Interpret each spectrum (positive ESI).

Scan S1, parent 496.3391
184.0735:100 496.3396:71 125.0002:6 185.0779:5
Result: Ion formula C24H51NO7P+; adduct and structure open. Class: Glycerophospholipids. Estimated probability 0.99. Eluted at 4.2 min.
Peaks:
496.3396: precursor
184.0735: C5H15NO4P+
125.0002: C2H6O4P+

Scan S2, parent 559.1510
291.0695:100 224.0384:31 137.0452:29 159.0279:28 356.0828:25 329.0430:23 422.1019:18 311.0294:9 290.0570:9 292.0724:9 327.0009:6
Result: Ion formula C20H24N8NaO10+; adduct and structure open. Estimated probability 0.96. Eluted at 1.0 min.

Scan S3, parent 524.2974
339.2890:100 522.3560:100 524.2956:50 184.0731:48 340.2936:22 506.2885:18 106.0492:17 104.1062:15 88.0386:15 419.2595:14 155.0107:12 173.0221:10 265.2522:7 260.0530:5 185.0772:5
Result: C24H47NO9P+; most likely C24H46NO9P as [M+H]+. No structure assigned. Estimated probability 0.99. Eluted at 4.7 min.
Peaks:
524.2956: precursor
506.2885: C24H45NO8P+
339.2890: C21H39O3+
265.2522: C18H33O+
184.0731: C5H15NO4P+
155.0107: C3H8O5P+
106.0492: C3H8NO3+
104.1062: C5H14NO+
88.0386: C3H6NO2+

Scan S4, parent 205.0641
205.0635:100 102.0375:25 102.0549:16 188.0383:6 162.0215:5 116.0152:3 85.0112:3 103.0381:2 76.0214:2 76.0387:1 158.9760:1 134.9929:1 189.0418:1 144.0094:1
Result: Level 3: related to the [M+H]+ ion of Cys-gly, NC(CS)C(=O)NCC(=O)O, with +C2H2 (+26.0157 Da). (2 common, 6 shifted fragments) Ion C7H13N2O3S+, neutral C7H12N2O3S. The scaffold is a hypothesis. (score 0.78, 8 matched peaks). Eluted at 0.6 min.
Peaks:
188.0383: C7H10NO3S+
162.0215: C5H8NO3S+
116.0152: C4H6NOS+
102.0549: C4H8NO2+
102.0375: C4H8NS+
85.0112: C4H5S+
76.0387: C2H6NO2+
76.0214: C2H6NS+

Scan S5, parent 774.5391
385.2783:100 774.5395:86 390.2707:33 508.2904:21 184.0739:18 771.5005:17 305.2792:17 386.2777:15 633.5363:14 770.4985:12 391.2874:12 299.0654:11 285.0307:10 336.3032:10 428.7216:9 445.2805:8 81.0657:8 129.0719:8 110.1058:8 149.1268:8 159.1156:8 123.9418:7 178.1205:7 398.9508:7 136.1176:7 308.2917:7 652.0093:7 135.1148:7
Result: Ion formula C45H77NO7P+; adduct and structure open. Estimated probability 0.90. Eluted at 11.5 min.
Peaks:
774.5395: precursor
633.5363: C40H74O3P+
308.2917: C20H38NO+
299.0654: C13H16O6P+
159.1156: C12H15+

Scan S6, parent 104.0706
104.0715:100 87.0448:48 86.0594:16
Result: Ion formula C4H10NO2+; adduct and structure open. Estimated probability 0.91. Eluted at 0.3 min.
Peaks:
104.0715: precursor
87.0448: C4H7O2+
86.0594: C4H8NO+
Chance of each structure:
gamma-Butyrolactone, O=C1CCCO1 as [M+NH4]+ (14%)
gamma-Aminobutyric acid, NCCCC(=O)O as [M+H]+ (10%)
HBA, CC(O)CC(N)=O as [M+H]+ (8%)
not listed (68%)

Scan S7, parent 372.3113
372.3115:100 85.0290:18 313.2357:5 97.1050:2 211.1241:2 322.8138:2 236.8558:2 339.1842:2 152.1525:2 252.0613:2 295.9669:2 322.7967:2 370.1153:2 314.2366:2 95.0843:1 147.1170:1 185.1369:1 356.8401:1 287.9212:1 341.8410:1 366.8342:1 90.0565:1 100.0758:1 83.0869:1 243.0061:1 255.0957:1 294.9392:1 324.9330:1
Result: Ion formula C21H42NO4+; adduct and structure open. Estimated probability 0.98. Eluted at 3.9 min.
Peaks:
372.3115: precursor
313.2357: C18H33O4+
147.1170: C11H15+
100.0758: C5H10NO+
95.0843: C7H11+
85.0290: C4H5O2+

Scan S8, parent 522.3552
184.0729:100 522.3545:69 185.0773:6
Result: Ion formula C26H53NO7P+; adduct and structure open. Estimated probability 1.00. Eluted at 4.4 min.
Peaks:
522.3545: precursor
184.0729: C5H15NO4P+

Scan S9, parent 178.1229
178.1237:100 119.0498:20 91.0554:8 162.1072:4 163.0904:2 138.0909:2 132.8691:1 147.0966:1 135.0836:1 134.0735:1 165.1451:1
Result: Ion formula C11H16NO+; adduct and structure open. Estimated probability 0.99. Eluted at 14.7 min.
Peaks:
178.1237: precursor
138.0909: C8H12NO+
119.0498: C8H7O+
91.0554: C7H7+

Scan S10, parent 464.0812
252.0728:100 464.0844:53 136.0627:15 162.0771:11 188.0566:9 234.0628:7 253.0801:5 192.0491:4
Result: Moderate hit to 2-[[9-[(2S,3S,4R,5R)-3,4-dihydroxy-5-(phosphonooxymethyl)oxolan-2-yl]purin-6-yl]amino]butanedioic acid, O=C(O)CC(Nc1ncnc2c1ncn2C1OC(COP(=O)(O)O)C(O)C1O)C(=O)O; C14H18N5O11P as [M+H]+. The formula is firmer than the structure. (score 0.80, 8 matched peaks). Eluted at 1.6 min.
Peaks:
464.0844: precursor
192.0491: C6H10NO6+

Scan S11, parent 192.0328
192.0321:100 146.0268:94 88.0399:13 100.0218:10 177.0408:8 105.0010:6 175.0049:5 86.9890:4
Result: C6H10NO4S+; most likely C6H9NO4S as [M+H]+. No structure assigned. Estimated probability 0.98. Eluted at 0.3 min.
Peaks:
192.0321: precursor
175.0049: C6H7O4S+
146.0268: C5H8NO2S+
105.0010: C3H5O2S+
100.0218: C4H6NS+
88.0399: C3H6NO2+
86.9890: C3H3OS+
Chance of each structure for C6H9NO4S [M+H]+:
2-methyl-1,3-thiazolidine-2,4-dicarboxylic acid, CC1(C(=O)O)NC(C(=O)O)CS1 (50%)
2-(carboxymethyl)-1,3-thiazolidine-4-carboxylic acid, O=C(O)CC1NC(C(=O)O)CS1 (8%)
2-methyl-1,3-thiazolidine-2,5-dicarboxylic acid, CC1(C(=O)O)NCC(C(=O)O)S1 (5%)
thiomorpholine-3,5-dicarboxylic acid, O=C(O)C1CSCC(C(=O)O)N1 (4%)
not listed (33%)

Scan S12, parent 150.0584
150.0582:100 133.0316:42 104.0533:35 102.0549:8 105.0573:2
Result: [M+H]+ of C5H11NO2S: Methionine, CSCCC(N)C(=O)O. Class: Carboxylic acids and derivatives. Estimated probability 0.91. Eluted at 0.4 min.
Peaks:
150.0582: precursor
133.0316: C5H9O2S+
104.0533: C4H10NS+
102.0549: C4H8NO2+
Chance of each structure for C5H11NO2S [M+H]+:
Methionine, CSCCC(N)C(=O)O (91%)
not listed (9%)

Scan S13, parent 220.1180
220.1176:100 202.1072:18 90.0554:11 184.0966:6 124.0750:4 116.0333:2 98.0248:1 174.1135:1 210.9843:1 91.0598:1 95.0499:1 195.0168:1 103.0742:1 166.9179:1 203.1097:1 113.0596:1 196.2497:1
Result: C9H17NO5, [M+H]+: pantothenic acid or an isomer (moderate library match). CC(C)(CO)C(O)C(=O)NCCC(=O)O. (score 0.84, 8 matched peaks). Eluted at 1.7 min.
Peaks:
220.1176: precursor
202.1072: C9H16NO4+
184.0966: C9H14NO3+
174.1135: C8H16NO3+
124.0750: C7H10NO+
116.0333: C4H6NO3+
103.0742: C5H11O2+
90.0554: C3H8NO2+

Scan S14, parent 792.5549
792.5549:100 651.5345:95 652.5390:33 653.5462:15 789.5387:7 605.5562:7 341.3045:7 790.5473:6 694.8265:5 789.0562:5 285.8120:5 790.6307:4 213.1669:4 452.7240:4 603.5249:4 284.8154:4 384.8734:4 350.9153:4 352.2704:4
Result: Fragments are those of a phosphatidylethanolamine. Mass fits PE 40:6, C45H78NO8P, as [M+H]+. Eluted at 12.3 min.
Peaks:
792.5549: precursor
651.5345: C43H71O4+
341.3045: C21H41O3+

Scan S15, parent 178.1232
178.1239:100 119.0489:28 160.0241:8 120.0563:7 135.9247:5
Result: Ion formula C11H16NO+; adduct and structure open. Estimated probability 0.90. Eluted at 10.8 min.
Peaks:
178.1239: precursor
119.0489: C8H7O+

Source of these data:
Source: Mus musculus
Instrument: maXis
Data set: CalTech murine model autism study
